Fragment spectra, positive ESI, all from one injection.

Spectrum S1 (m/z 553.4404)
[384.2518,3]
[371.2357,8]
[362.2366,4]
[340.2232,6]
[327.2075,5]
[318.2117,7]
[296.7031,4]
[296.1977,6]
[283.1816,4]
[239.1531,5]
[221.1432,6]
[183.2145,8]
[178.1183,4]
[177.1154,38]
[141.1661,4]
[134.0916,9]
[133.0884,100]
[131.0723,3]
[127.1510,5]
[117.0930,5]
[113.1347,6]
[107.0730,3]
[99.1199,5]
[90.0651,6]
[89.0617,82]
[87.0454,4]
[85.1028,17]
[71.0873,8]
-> Ion formula C28H61N2O8+; adduct and structure open. Another ion of the same compound would help confirm this. Observed at 7.4 min.
Assigned peaks: 71.0873: C5H11+ | 85.1028: C6H13+ | 117.0930: C6H13O2+ | 239.1531: C16H19N2+ | 371.2357: C15H35N2O8+

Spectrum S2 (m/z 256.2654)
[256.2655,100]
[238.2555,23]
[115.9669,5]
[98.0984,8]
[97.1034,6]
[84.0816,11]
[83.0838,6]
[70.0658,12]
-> C16H34NO+; most likely C16H33NO as [M+H]+. No structure assigned. Observed at 8.8 min.
Assigned peaks: 70.0658: C4H8N+ | 83.0838: C6H11+ | 84.0816: C5H10N+ | 98.0984: C6H12N+ | 238.2555: C16H32N+ loss of H2O | 256.2655: precursor

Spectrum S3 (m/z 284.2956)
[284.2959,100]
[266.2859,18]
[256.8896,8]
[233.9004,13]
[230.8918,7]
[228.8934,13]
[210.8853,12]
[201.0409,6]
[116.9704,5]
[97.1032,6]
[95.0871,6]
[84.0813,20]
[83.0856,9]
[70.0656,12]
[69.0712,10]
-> C18H38NO+; most likely C18H37NO as [M+H]+. No structure assigned. Observed at 9.3 min.
Assigned peaks: 69.0712: C5H9+ | 70.0656: C4H8N+ | 83.0856: C6H11+ | 84.0813: C5H10N+ | 95.0871: C7H11+ | 97.1032: C7H13+ | 266.2859: C18H36N+ loss of H2O | 284.2959: precursor

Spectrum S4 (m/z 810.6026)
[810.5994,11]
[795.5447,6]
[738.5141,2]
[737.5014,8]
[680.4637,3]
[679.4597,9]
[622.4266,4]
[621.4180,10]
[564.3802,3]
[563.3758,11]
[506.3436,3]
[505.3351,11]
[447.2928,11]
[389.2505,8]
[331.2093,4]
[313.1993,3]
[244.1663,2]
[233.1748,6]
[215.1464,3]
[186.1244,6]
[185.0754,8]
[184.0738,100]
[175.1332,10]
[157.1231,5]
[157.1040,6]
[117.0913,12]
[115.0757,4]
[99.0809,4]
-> Lipid: PC 38:4 (C46H84NO8P, [M+H]+). Observed at 9.9 min.
Assigned peaks: 115.0757: C6H11O2+ | 117.0913: C6H13O2+ | 157.1231: C9H17O2+ | 175.1332: C9H19O3+ | 233.1748: C12H25O4+ | 505.3351: C26H50O7P+ | 563.3758: C29H56O8P+ | 810.5994: precursor

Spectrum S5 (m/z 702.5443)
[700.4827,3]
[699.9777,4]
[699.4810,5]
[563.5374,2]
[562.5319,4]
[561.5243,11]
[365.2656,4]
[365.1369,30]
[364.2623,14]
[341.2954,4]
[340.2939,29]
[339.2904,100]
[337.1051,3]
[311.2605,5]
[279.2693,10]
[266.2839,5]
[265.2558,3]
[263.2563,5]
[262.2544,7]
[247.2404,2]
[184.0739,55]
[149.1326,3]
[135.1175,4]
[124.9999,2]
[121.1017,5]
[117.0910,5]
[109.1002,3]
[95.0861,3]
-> Ion formula C39H77NO7P+; adduct and structure open. Class: Glycerophospholipids. Observed at 9.7 min.
Assigned peaks: 117.0910: C6H13O2+ | 121.1017: C9H13+ | 262.2544: C18H32N+ | 266.2839: C18H36N+ | 279.2693: C19H35O+ | 311.2605: C19H35O3+ | 339.2904: C21H39O3+ | 561.5243: C37H69O3+ | 562.5319: C33H73NO3P+

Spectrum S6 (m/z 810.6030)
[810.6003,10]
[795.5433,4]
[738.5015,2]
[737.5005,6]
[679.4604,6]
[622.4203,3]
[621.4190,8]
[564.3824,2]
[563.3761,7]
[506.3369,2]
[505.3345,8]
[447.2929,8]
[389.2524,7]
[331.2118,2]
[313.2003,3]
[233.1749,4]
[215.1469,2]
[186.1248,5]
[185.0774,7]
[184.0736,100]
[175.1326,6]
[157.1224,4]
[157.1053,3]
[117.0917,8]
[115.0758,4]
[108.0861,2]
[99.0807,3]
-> Fragments are those of a phosphatidylcholine. Mass fits PC 38:4, C46H84NO8P, as [M+H]+. Observed at 9.9 min.
Assigned peaks: 117.0917: C6H13O2+ | 157.1224: C9H17O2+ | 175.1326: C9H19O3+ | 184.0736: C5H15NO4P+ | 233.1749: C12H25O4+ | 505.3345: C26H50O7P+ | 563.3761: C29H56O8P+ | 810.6003: precursor

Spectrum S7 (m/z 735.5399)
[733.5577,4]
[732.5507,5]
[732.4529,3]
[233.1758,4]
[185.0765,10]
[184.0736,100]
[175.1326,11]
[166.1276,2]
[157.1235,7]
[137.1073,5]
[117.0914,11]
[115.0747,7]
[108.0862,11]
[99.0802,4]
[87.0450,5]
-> Ion formula C42H76N2O6P+; adduct and structure open. Observed at 9.4 min.
Assigned peaks: 87.0450: C4H7O2+ | 115.0747: C6H11O2+ | 117.0914: C6H13O2+ | 157.1235: C9H17O2+ | 175.1326: C9H19O3+ | 184.0736: C5H15NO4P+

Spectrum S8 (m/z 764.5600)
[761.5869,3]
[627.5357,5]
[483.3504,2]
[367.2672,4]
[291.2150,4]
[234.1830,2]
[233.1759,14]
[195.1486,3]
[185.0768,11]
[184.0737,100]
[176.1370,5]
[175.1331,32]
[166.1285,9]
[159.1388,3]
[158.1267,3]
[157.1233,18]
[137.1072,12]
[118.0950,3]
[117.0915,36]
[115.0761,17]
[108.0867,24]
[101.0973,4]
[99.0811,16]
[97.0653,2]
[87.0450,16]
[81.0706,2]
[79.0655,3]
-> [M+H]+ of PC O-36:6, C44H78NO7P (rule-based lipid annotation). Sum composition; the individual chains are not resolved. Observed at 9.6 min.
Assigned peaks: 87.0450: C4H7O2+ | 99.0811: C6H11O+ | 115.0761: C6H11O2+ | 117.0915: C6H13O2+ | 157.1233: C9H17O2+ | 175.1331: C9H19O3+ | 184.0737: C5H15NO4P+ | 233.1759: C12H25O4+ | 627.5357: C41H71O4+

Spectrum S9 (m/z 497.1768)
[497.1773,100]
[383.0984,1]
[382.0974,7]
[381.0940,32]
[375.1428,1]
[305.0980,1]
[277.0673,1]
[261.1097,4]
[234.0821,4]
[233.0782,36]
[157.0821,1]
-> C25H30NaO9+; most likely C25H30O9 as [M+Na]+. No structure assigned. Class: Benzene and substituted derivatives. Observed at 5.7 min.
Assigned peaks: 233.0782: C11H14NaO4+ | 305.0980: C14H18NaO6+ | 381.0940: C19H18NaO7+ | 497.1773: precursor

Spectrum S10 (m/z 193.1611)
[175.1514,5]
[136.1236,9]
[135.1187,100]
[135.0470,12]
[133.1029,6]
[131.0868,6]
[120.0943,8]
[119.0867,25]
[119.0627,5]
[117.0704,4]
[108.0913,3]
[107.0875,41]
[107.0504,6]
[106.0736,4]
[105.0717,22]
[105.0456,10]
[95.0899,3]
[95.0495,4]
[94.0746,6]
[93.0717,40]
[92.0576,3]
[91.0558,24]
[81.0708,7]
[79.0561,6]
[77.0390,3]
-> Ion formula C13H21O+; adduct and structure open. Observed at 5.3 min.
Assigned peaks: 79.0561: C6H7+ | 81.0708: C6H9+ | 91.0558: C7H7+ | 93.0717: C7H9+ | 105.0717: C8H9+ loss of C5H12O | 107.0504: C7H7O+ loss of C6H14 | 107.0875: C8H11+ loss of C5H10O | 119.0867: C9H11+ loss of C4H10O | 131.0868: C10H11+ loss of C3H10O | 133.1029: C10H13+ loss of C3H8O | 135.1187: C10H15+ loss of C3H6O

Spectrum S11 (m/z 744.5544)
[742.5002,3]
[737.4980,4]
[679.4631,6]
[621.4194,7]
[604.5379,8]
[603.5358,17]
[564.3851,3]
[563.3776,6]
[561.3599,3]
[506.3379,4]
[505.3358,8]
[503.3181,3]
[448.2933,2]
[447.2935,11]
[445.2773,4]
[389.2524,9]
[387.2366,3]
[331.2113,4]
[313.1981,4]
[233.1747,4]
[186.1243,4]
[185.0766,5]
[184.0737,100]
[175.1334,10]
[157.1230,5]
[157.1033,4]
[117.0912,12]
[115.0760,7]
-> Ion formula C41H79NO8P+; adduct and structure open. Class: Glycerophospholipids. Observed at 9.5 min.
Assigned peaks: 115.0760: C6H11O2+ | 117.0912: C6H13O2+ | 157.1230: C9H17O2+ | 175.1334: C9H19O3+ | 184.0737: C5H15NO4P+ | 505.3358: C26H50O7P+ | 563.3776: C29H56O8P+ | 603.5358: C39H71O4+

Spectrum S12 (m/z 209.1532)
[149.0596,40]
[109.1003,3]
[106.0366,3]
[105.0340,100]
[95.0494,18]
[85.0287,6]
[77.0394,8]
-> Ion formula C13H21O2+; adduct and structure open. Observed at 5.7 min.
Assigned peaks: 77.0394: C6H5+ | 85.0287: C4H5O2+ | 95.0494: C6H7O+ | 105.0340: C7H5O+

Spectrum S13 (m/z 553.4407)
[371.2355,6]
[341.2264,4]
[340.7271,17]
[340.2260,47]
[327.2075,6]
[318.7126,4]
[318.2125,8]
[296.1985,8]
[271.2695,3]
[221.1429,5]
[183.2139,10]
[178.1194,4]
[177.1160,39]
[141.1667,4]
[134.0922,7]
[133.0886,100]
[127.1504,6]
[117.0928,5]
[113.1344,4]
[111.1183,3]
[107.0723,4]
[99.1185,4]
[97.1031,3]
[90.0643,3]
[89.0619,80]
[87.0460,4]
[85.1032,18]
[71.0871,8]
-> Ion formula C28H61N2O8+; adduct and structure open. Another ion of the same compound would help confirm this. Observed at 7.5 min.
Assigned peaks: 71.0871: C5H11+ | 85.1032: C6H13+ | 87.0460: C4H7O2+ | 113.1344: C8H17+ | 117.0928: C6H13O2+ | 371.2355: C15H35N2O8+

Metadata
Species: Homo sapiens
Instrument: maXis
Preparation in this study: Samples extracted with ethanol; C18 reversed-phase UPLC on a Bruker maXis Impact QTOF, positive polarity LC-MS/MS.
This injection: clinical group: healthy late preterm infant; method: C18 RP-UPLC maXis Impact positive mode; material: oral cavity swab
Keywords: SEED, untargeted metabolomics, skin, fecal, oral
